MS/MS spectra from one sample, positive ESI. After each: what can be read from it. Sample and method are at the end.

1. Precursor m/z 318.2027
199.1811 74 C11H23N2O+
188.0712 319
174.1322 119
173.1288 999 C8H17N2O2+
170.0598 47 C11H8NO+
159.0919 86 C10H11N2+
156.0775 58 C6H10N3O2+
146.0610 155 C9H8NO+
130.0655 77 C9H8N+
129.1031 143 C6H13N2O+
128.1069 167 C7H14NO+
120.0809 145 C8H10N+
116.0711 51 C5H10NO2+
110.0719 127 C5H8N3+
87.0997 43
86.0968 537 C5H12N+
84.0811 49 C5H10N+
ID: Ion C14H28N3O5+, likely [M+H]+ of C14H27N3O5; structure open. RT = 3.2 min.
Candidates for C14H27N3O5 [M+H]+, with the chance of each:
- Ser-Ile-Val, CCC(C)C(NC(=O)C(N)CO)C(=O)NC(C(=O)O)C(C)C (0.07)
- Ser-Leu-Val, CC(C)CC(NC(=O)C(N)CO)C(=O)NC(C(=O)O)C(C)C (0.05)
- Leu-Ser-Val, CC(C)CC(N)C(=O)NC(CO)C(=O)NC(C(=O)O)C(C)C (0.03)
- none of these (0.85)

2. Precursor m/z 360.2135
231.1697 69 C11H23N2O3+
216.1425 127
215.1393 999 C10H19N2O3+
198.1304 99
197.1287 734 C10H17N2O2+
188.0710 50 C11H10NO2+
183.1125 56 C9H15N2O2+
170.1178 316 C9H16NO2+
169.1345 52 C9H17N2O+
159.0913 49 C10H11N2+
152.1058 57
136.0754 50 C8H10NO+
129.1026 144 C6H13N2O+
129.0662 357 C5H9N2O2+
120.0815 79 C8H10N+
118.0868 104 C5H12NO2+
116.0704 75 C5H10NO2+
110.0720 111 C5H8N3+
102.0550 288 C4H8NO2+
87.0997 50
86.0967 906 C5H12N+
84.0812 57 C5H10N+
84.0448 339 C4H6NO+
ID: Ion C16H30N3O6+, likely [M+H]+ of C16H29N3O6; structure open. RT = 3.2 min.
Candidates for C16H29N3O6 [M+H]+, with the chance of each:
- Glu-Ile-Val, CCC(C)C(NC(=O)C(N)CCC(=O)O)C(=O)NC(C(=O)O)C(C)C (0.12)
- Glu-Leu-Val, CC(C)CC(NC(=O)C(N)CCC(=O)O)C(=O)NC(C(=O)O)C(C)C (0.08)
- none of these (0.80)

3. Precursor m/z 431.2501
244.1351 136
243.1342 850 C11H19N2O4+
229.1179 98 C10H17N2O4+
215.1395 539 C10H19N2O3+
205.0834 77 C7H13N2O5+
201.1259 178 C12H15N3+•
201.0879 500 C8H13N2O4+
199.1821 161
198.1300 119
197.1286 999 C10H17N2O2+
187.1437 195 C9H19N2O2+
187.1073 249 C8H15N2O3+
186.1250 189 C8H16N3O2+
185.1654 93 C10H21N2O+
183.1119 139
175.1191 98 C6H15N4O2+
173.0920 611 C7H13N2O3+
172.1158 92
171.1497 121 C9H19N2O+
171.1131 708 C8H15N2O2+
169.1337 82 C9H17N2O+
169.0973 87 C8H13N2O2+
159.0929 154 C10H11N2+
155.0817 110 C7H11N2O2+
143.1181 833 C7H15N2O+
141.1020 150 C7H13N2O+
136.0747 85
132.1016 277 C6H14NO2+
129.1021 235 C6H13N2O+
129.0669 116 C5H9N2O2+
120.0802 92 C8H10N+
116.0715 130 C5H10NO2+
110.0718 195 C5H8N3+
102.0553 355 C4H8NO2+
86.0964 657 C5H12N+
84.0448 192 C4H6NO+
ID: Ion C19H35N4O7+, likely [M+H]+ of C19H34N4O7; structure open. RT = 3.3 min

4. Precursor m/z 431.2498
244.1351 105
243.1350 444 C11H19N2O4+
228.1351 128 C10H18N3O3+
215.1387 454 C10H19N2O3+
203.1036 384 C8H15N2O4+
201.1238 245 C9H17N2O3+
201.0879 294 C8H13N2O4+
200.1405 189 C9H18N3O2+
199.1806 196 C11H23N2O+
197.1290 626 C10H17N2O2+
187.1438 336 C9H19N2O2+
187.1072 475 C8H15N2O3+
186.1236 200 C8H16N3O2+
185.1647 223 C10H21N2O+
185.1310 104
185.0934 158 C8H13N2O3+
183.1136 105 C9H15N2O2+
175.1174 141
173.1288 453 C8H17N2O2+
173.0926 444 C7H13N2O3+
171.1132 435 C8H15N2O2+
155.1181 101 C8H15N2O+
155.0817 130 C7H11N2O2+
143.1185 621 C7H15N2O+
141.0639 109
136.0769 156 C8H10NO+
132.1016 196 C6H14NO2+
129.1031 474 C6H13N2O+
127.0862 105 C6H11N2O+
120.0802 347 C8H10N+
116.0707 169 C5H10NO2+
110.0711 175 C5H8N3+
102.0546 361 C4H8NO2+
86.0967 999 C5H12N+
84.0810 230 C5H10N+
84.0453 153 C4H6NO+
ID: Ion C19H35N4O7+, likely [M+H]+ of C19H34N4O7; structure open. RT = 3.4 min

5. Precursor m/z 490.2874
357.1766 125 C15H25N4O6+
345.2145 157 C15H29N4O5+
272.1623 127
260.1248 449 C10H18N3O5+
244.1664 117 C11H22N3O3+
243.1317 149 C6H19N4O6+
242.1139 999 C10H16N3O4+
228.1331 147
216.0983 148 C8H14N3O4+
215.1400 199 C10H19N2O3+
203.1015 260
201.1233 388 C9H17N2O3+
200.1411 121
198.0899 128
197.1289 151 C10H17N2O2+
187.1455 122 C9H19N2O2+
187.1083 173 C8H15N2O3+
186.0924 131 C12H12NO+
185.0922 695 C8H13N2O3+
183.1130 146 C9H15N2O2+
175.1089 267 C7H15N2O3+
173.1290 256 C8H17N2O2+
173.0933 118 C7H13N2O3+
171.1132 328 C8H15N2O2+
159.0781 156
157.0967 137 C7H13N2O2+
155.0804 116 C5H9N5O+•
143.1179 769 C7H15N2O+
136.0760 342 C8H10NO+
130.0864 348 C6H12NO2+
129.1023 430 C6H13N2O+
120.0807 261 C8H10N+
116.0706 181 C5H10NO2+
102.0555 123 C4H8NO2+
86.0965 793 C5H12N+
84.0815 121 C5H10N+
ID: Ion C21H40N5O8+, likely [M+H]+ of C21H39N5O8; structure open. Likely class: Polypeptides. RT = 3.4 min

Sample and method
Organism or sample type: Kyphosus
Acquired on: maXis
Sample: material: gut digesta; extract: 50% MeOH/H2O; method: polar C18, ESI positive, DDA, maXis HD; gut section: midgut 3
Dataset: Fishgut Samples from Kona June 2019
Accession: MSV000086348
